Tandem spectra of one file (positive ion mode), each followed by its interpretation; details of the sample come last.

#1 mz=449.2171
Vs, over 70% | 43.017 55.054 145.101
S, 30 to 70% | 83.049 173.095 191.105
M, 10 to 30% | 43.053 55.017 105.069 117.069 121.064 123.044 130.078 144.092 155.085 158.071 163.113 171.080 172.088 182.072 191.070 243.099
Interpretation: Ion C24H33O8+, likely [M+H]+ of C24H32O8; structure open. Estimated probability 0.95. RT 2.6 min.
Assigned peaks: 243.099: C15H15O3+; 191.105: C12H15O2+; 191.070: C11H11O3+; 182.072: C13H10O+•; 173.095: C12H13O+; 172.088: C12H12O+•; 171.080: C12H11O+; 158.071: C11H10O+•; 155.085: C12H11+; 145.101: C11H13+; 130.078: C10H10+•; 123.044: C7H7O2+; 121.064: C8H9O+; 117.069: C9H9+; 105.069: C8H9+; 83.049: C5H7O+; 55.054: C4H7+; 55.017: C3H3O+; 43.053: C3H7+; 43.017: C2H3O+

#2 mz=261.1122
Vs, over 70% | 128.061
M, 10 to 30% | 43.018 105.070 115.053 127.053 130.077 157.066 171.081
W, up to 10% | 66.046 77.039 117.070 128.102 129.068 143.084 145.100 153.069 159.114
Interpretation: Composition C15H17O4+; not identified further. Possibly formed in the source. Estimated probability 0.99. RT 2.6 min.
Assigned peaks: 171.081: C12H11O+ loss of C3H6O3; 153.069: C12H9+ loss of C3H8O4; 145.100: C11H13+ loss of C4H4O4; 143.084: C11H11+ loss of C4H6O4; 130.077: C10H10+•; 128.061: C10H8+•; 127.053: C10H7+ loss of C5H10O4; 117.070: C9H9+ loss of C6H8O4; 115.053: C9H7+ loss of C6H10O4; 105.070: C8H9+ loss of C7H8O4; 77.039: C6H5+ loss of C9H12O4; 43.018: C2H3O+

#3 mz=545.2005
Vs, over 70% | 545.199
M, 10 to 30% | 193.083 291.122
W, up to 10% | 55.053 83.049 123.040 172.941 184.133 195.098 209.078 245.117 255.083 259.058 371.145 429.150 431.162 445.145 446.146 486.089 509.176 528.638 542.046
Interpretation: Ion C26H34NaO11+, likely [M+Na]+ of C26H34O11; structure open. Estimated probability 0.95. RT 2.7 min.
Possible structures for C26H34O11 [M+Na]+ (probability): 43% CC=C(C)C(=O)OC(c1cc(OC)c2c(c1)OCO2)C(C)OC(=O)C(C)(O)C(C)OC(=O)C1(C)OC1C; 6% COc1cc(C(OC(=O)C(C)(O)C(C)OC(=O)C=C(C)C)C(C)OC(=O)C2(C)OC2C)cc2c1OCO2; 5% CC=C(C)C(=O)OC(C)C(C)(O)C(=O)OC(c1cc(OC)c2c(c1)OCO2)C(C)OC(=O)C1(C)OC1C; 46% something else
Assigned peaks: 545.199: precursor; 291.122: C16H19O5+; 255.083: C10H16NaO6+; 245.117: C15H17O3+; 209.078: C9H14NaO4+; 195.098: C9H16NaO3+; 193.083: C9H14NaO3+; 123.040: C5H8NaO2+; 83.049: C5H7O+; 55.053: C4H7+

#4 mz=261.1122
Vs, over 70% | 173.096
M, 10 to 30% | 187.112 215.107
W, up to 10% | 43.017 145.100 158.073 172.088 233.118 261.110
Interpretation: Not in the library, but it fragments like Leucodin (CC1=CC(=O)C2=C(C)CCC3C(C)C(=O)OC3C12) offset by +13.9793 = +O -H2. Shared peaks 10, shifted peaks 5. So [M+H]+ of C15H16O4. The link is tentative. RT 2.7 min.
Assigned peaks: 261.110: precursor; 215.107: C14H15O2+ loss of CH2O2; 187.112: C13H15O+ loss of C2H2O3; 173.096: C12H13O+ loss of C3H4O3; 145.100: C11H13+ loss of C4H4O4

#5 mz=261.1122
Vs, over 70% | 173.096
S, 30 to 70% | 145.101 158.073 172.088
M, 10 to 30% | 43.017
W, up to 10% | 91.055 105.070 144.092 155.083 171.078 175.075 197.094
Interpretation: Ion C15H17O4+, likely [M+H]+ of C15H16O4; structure open. Estimated probability 0.94. RT 2.7 min.
Possible structures for C15H16O4 [M+H]+ (probability): 12% CC1=CC(=O)C2=C(C)CC3OC(=O)C(C)(O)C3C=C12; 88% something else
Assigned peaks: 197.094: C14H13O+ loss of CH2O2 + H2O; 175.075: C11H11O2+ loss of C4H6O2; 173.096: C12H13O+ loss of C3H4O3; 172.088: C12H12O+•; 158.073: C11H10O+•; 145.101: C11H13+ loss of C4H4O4; 105.070: C8H9+ loss of C7H8O4; 91.055: C7H7+ loss of C8H10O4; 43.017: C2H3O+

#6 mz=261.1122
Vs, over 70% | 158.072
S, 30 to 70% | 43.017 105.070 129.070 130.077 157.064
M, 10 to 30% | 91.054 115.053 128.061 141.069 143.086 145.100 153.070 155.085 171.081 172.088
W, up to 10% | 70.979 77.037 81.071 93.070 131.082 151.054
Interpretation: Composition C15H17O4+; not identified further. Estimated probability 1.00. RT 2.7 min.
Assigned peaks: 172.088: C12H12O+•; 171.081: C12H11O+ loss of C3H6O3; 158.072: C11H10O+•; 157.064: C11H9O+ loss of C4H8O3; 155.085: C12H11+ loss of C3H6O4; 153.070: C12H9+ loss of C3H8O4; 151.054: C12H7+ loss of C3H10O4; 145.100: C11H13+ loss of C4H4O4; 143.086: C11H11+ loss of C4H6O4; 141.069: C11H9+ loss of C4H8O4; 130.077: C10H10+•; 129.070: C10H9+ loss of C5H8O4; 128.061: C10H8+•; 115.053: C9H7+ loss of C6H10O4; 105.070: C8H9+ loss of C7H8O4; 93.070: C7H9+ loss of C8H8O4; 91.054: C7H7+ loss of C8H10O4; 81.071: C6H9+ loss of C9H8O4; 77.037: C6H5+ loss of C9H12O4; 43.017: C2H3O+

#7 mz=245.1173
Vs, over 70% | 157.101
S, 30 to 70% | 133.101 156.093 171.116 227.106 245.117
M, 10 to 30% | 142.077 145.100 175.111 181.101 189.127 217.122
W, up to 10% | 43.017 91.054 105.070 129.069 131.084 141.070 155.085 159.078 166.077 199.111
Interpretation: Composition C15H17O3+; not identified further. Estimated probability 1.00. RT 2.7 min.
Assigned peaks: 245.117: precursor; 227.106: C15H15O2+ loss of H2O; 217.122: C14H17O2+ loss of CO; 199.111: C14H15O+ loss of CH2O2; 189.127: C13H17O+ loss of C2O2; 181.101: C14H13+ loss of CH2O2 + H2O; 175.111: C12H15O+ loss of C3H2O2; 171.116: C13H15+ loss of C2H2O3; 157.101: C12H13+ loss of C3H4O3; 156.093: C12H12+•; 155.085: C12H11+ loss of C3H6O3; 145.100: C11H13+ loss of C4H4O3; 142.077: C11H10+•; 141.070: C11H9+ loss of C4H8O3; 133.101: C10H13+ loss of C5H4O3; 131.084: C10H11+ loss of C5H6O3; 129.069: C10H9+ loss of C5H8O3; 105.070: C8H9+ loss of C7H8O3; 91.054: C7H7+ loss of C8H10O3; 43.017: C2H3O+

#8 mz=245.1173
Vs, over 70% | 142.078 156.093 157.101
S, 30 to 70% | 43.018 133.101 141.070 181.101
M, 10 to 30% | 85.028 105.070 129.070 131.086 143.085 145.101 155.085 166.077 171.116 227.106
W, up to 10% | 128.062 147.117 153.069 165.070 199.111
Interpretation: Composition C15H17O3+; not identified further. Estimated probability 1.00. RT 2.7 min.
Assigned peaks: 227.106: C15H15O2+ loss of H2O; 199.111: C14H15O+ loss of CH2O2; 181.101: C14H13+ loss of CH2O2 + H2O; 171.116: C13H15+ loss of C2H2O3; 166.077: C13H10+•; 165.070: C13H9+ loss of C2H8O3; 157.101: C12H13+ loss of C3H4O3; 156.093: C12H12+•; 155.085: C12H11+ loss of C3H6O3; 153.069: C12H9+ loss of C3H8O3; 147.117: C11H15+ loss of C4H2O3; 145.101: C11H13+ loss of C4H4O3; 143.085: C11H11+ loss of C4H6O3; 142.078: C11H10+•; 141.070: C11H9+ loss of C4H8O3; 133.101: C10H13+ loss of C5H4O3; 131.086: C10H11+ loss of C5H6O3; 129.070: C10H9+ loss of C5H8O3; 105.070: C8H9+ loss of C7H8O3; 85.028: C4H5O2+ loss of C11H12O; 43.018: C2H3O+

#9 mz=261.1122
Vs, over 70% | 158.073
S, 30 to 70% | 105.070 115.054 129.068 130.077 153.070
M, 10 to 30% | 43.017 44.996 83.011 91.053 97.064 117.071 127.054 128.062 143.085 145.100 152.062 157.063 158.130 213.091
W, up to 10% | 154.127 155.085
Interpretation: Composition C15H17O4+; not identified further. Estimated probability 1.00. RT 2.8 min.
Assigned peaks: 213.091: C14H13O2+ loss of CH4O2; 158.073: C11H10O+•; 155.085: C12H11+ loss of C3H6O4; 153.070: C12H9+ loss of C3H8O4; 152.062: C12H8+•; 145.100: C11H13+ loss of C4H4O4; 143.085: C11H11+ loss of C4H6O4; 130.077: C10H10+•; 129.068: C10H9+ loss of C5H8O4; 128.062: C10H8+•; 127.054: C10H7+ loss of C5H10O4; 115.054: C9H7+ loss of C6H10O4; 105.070: C8H9+ loss of C7H8O4; 97.064: C6H9O+ loss of C9H8O3; 91.053: C7H7+ loss of C8H10O4; 83.011: C4H3O2+ loss of C11H14O2; 44.996: CHO2+; 43.017: C2H3O+

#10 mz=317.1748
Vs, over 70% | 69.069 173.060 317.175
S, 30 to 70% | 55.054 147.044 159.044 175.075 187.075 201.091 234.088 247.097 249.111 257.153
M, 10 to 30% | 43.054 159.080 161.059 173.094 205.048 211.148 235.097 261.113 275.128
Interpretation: Ion C19H25O4+, likely [M+H]+ of C19H24O4; structure open. Estimated probability 0.96. RT 2.8 min.
Assigned peaks: 317.175: precursor; 275.128: C16H19O4+ loss of C3H6; 261.113: C15H17O4+ loss of C4H8; 257.153: C17H21O2+ loss of C2H4O2; 249.111: C14H17O4+ loss of C5H8; 247.097: C14H15O4+ loss of C5H10; 235.097: C13H15O4+ loss of C6H10; 234.088: C13H14O4+•; 211.148: C16H19+ loss of C3H6O4; 205.048: C11H9O4+ loss of C8H16; 201.091: C13H13O2+ loss of C6H12O2; 187.075: C12H11O2+ loss of C7H14O2; 175.075: C11H11O2+ loss of C8H14O2; 173.060: C11H9O2+ loss of C8H16O2; 161.059: C10H9O2+ loss of C9H16O2; 159.080: C11H11O+ loss of C8H14O3; 159.044: C10H7O2+ loss of C9H18O2; 147.044: C9H7O2+ loss of C10H18O2; 69.069: C5H9+; 55.054: C4H7+; 43.054: C3H7+

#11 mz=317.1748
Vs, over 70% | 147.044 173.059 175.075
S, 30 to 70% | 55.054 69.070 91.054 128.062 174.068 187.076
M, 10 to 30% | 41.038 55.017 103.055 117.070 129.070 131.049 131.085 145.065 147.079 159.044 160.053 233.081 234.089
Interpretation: Ion C19H25O4+, likely [M+H]+ of C19H24O4; structure open. Estimated probability 0.95. RT 2.8 min.
Assigned peaks: 234.089: C13H14O4+•; 233.081: C13H13O4+ loss of C6H12; 187.076: C12H11O2+ loss of C7H14O2; 175.075: C11H11O2+ loss of C8H14O2; 174.068: C11H10O2+•; 173.059: C11H9O2+ loss of C8H16O2; 159.044: C10H7O2+ loss of C9H18O2; 147.079: C10H11O+ loss of C9H14O3; 147.044: C9H7O2+ loss of C10H18O2; 145.065: C10H9O+ loss of C9H16O3; 131.085: C10H11+ loss of C9H14O4; 131.049: C9H7O+ loss of C10H18O3; 129.070: C10H9+ loss of C9H16O4; 128.062: C10H8+•; 117.070: C9H9+; 103.055: C8H7+; 91.054: C7H7+; 69.070: C5H9+; 55.054: C4H7+; 55.017: C3H3O+; 41.038: C3H5+

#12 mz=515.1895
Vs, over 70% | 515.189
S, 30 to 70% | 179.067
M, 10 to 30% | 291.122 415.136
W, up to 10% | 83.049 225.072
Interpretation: Ion C25H32NaO10+, likely [M+Na]+ of C25H32O10; structure open. Estimated probability 0.99. RT 3.0 min.
Assigned peaks: 515.189: precursor; 291.122: C16H19O5+; 225.072: C9H14NaO5+; 179.067: C8H12NaO3+; 83.049: C5H7O+

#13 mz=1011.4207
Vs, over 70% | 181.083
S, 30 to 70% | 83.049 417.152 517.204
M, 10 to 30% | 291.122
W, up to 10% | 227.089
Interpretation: Composition C50H68NaO20+; not identified further. Likely class: Benzodioxoles. Estimated probability 0.95. RT 3.1 min.
Assigned peaks: 291.122: C16H19O5+; 227.089: C9H16NaO5+; 181.083: C8H14NaO3+; 83.049: C5H7O+

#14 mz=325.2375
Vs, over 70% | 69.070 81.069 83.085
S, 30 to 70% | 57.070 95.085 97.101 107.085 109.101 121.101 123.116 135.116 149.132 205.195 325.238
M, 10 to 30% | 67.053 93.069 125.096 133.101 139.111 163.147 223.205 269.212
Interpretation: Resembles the [M+H-H2O]+ spectrum of MG 16:1 (m/z 311.2581); the precursor differs by +O -H2. (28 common, 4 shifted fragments) That gives C19H33O4+. Reads as CH2 oxidized to a carbonyl. The scaffold is a hypothesis. RT 3.7 min.
Assigned peaks: 325.238: precursor; 163.147: C12H19+ loss of C7H14O4; 149.132: C11H17+ loss of C8H16O4; 139.111: C9H15O+ loss of C10H18O3; 135.116: C10H15+ loss of C9H18O4; 125.096: C8H13O+; 123.116: C9H15+; 121.101: C9H13+; 109.101: C8H13+; 107.085: C8H11+; 97.101: C7H13+; 95.085: C7H11+; 93.069: C7H9+; 83.085: C6H11+; 81.069: C6H9+; 69.070: C5H9+; 67.053: C5H7+; 57.070: C4H9+

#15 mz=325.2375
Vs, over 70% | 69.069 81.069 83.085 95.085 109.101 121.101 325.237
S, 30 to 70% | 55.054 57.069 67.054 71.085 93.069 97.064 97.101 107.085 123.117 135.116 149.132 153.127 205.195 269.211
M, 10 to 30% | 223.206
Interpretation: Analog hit: MG 16:1 | [M+H-H2O]+ | delta +13.9793 | +O -H2. (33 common, 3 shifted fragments) Ion formula C19H33O4+. Likely change: CH2 oxidized to a carbonyl. The scaffold is a hypothesis. RT 3.7 min.
Assigned peaks: 325.237: precursor; 153.127: C10H17O+ loss of C9H16O3; 149.132: C11H17+ loss of C8H16O4; 135.116: C10H15+ loss of C9H18O4; 123.117: C9H15+; 121.101: C9H13+; 109.101: C8H13+; 107.085: C8H11+; 97.101: C7H13+; 97.064: C6H9O+; 95.085: C7H11+; 93.069: C7H9+; 83.085: C6H11+; 81.069: C6H9+; 71.085: C5H11+; 69.069: C5H9+; 67.054: C5H7+; 57.069: C4H9+; 55.054: C4H7+

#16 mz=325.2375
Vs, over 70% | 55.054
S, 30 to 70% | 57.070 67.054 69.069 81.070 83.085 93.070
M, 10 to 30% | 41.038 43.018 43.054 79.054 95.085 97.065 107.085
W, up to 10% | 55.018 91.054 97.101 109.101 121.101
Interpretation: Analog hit: Prostaglandin H1 | CCCCCC(O)C=CC1C2CC(OO2)C1CCCCCCC(=O)O | [M+H-H2O]+ | delta -12.0000 | -C. (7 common, 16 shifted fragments) That gives C19H33O4+. The scaffold is a hypothesis. RT 3.7 min.
Assigned peaks: 121.101: C9H13+; 109.101: C8H13+; 107.085: C8H11+; 97.101: C7H13+; 97.065: C6H9O+; 95.085: C7H11+; 93.070: C7H9+; 91.054: C7H7+; 83.085: C6H11+; 81.070: C6H9+; 79.054: C6H7+; 69.069: C5H9+; 67.054: C5H7+; 57.070: C4H9+; 55.054: C4H7+; 43.054: C3H7+

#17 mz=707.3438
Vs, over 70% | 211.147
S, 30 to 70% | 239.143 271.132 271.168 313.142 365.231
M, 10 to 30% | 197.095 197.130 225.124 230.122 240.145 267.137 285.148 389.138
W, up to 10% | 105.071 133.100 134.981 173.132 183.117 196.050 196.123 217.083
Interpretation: Unknown. RT 3.8 min.

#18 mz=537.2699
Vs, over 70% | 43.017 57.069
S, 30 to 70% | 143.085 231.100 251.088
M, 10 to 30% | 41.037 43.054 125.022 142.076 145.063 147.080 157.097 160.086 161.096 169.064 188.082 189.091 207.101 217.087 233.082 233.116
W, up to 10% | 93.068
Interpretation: Composition C28H41O10+; not identified further. Estimated probability 0.93. RT 3.9 min.
Assigned peaks: 233.116: C14H17O3+; 231.100: C14H15O3+; 217.087: C13H13O3+; 207.101: C12H15O3+; 189.091: C12H13O2+; 188.082: C12H12O2+•; 169.064: C12H9O+; 161.096: C11H13O+; 147.080: C10H11O+; 145.063: C10H9O+; 143.085: C11H11+; 125.022: C6H5O3+; 93.068: C7H9+; 57.069: C4H9+; 43.054: C3H7+; 43.017: C2H3O+

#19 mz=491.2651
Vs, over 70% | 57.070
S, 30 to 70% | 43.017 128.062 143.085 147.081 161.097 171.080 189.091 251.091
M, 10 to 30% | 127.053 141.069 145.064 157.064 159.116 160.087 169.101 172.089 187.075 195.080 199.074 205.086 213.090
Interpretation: Composition C27H39O8+; not identified further. Estimated probability 0.93. RT 4.2 min.
Assigned peaks: 251.091: C13H15O5+; 213.090: C14H13O2+; 205.086: C12H13O3+; 199.074: C13H11O2+; 195.080: C14H11O+; 189.091: C12H13O2+; 187.075: C12H11O2+; 171.080: C12H11O+; 169.101: C13H13+; 161.097: C11H13O+; 160.087: C11H12O+•; 159.116: C12H15+; 157.064: C11H9O+; 147.081: C10H11O+; 145.064: C10H9O+; 143.085: C11H11+; 141.069: C11H9+; 128.062: C10H8+•; 127.053: C10H7+; 57.070: C4H9+; 43.017: C2H3O+

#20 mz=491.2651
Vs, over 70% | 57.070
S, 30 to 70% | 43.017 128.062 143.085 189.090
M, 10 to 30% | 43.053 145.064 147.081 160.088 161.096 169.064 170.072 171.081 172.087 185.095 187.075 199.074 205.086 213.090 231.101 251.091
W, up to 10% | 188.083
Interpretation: Composition C27H39O8+; not identified further. Estimated probability 0.93. RT 4.2 min.
Assigned peaks: 251.091: C13H15O5+; 231.101: C14H15O3+; 213.090: C14H13O2+; 205.086: C12H13O3+; 199.074: C13H11O2+; 189.090: C12H13O2+; 187.075: C12H11O2+; 185.095: C13H13O+; 172.087: C12H12O+•; 171.081: C12H11O+; 170.072: C12H10O+•; 169.064: C12H9O+; 161.096: C11H13O+; 160.088: C11H12O+•; 147.081: C10H11O+; 145.064: C10H9O+; 143.085: C11H11+; 128.062: C10H8+•; 57.070: C4H9+; 43.053: C3H7+; 43.017: C2H3O+

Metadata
Sample origin: Thapsia garganica
Preparation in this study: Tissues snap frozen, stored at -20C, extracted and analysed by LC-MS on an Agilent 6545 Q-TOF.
Dataset: Thapsia Chemical Defense
Keywords: Thapsia, Chemical defense, Thapsigargin, Nortrilobolide
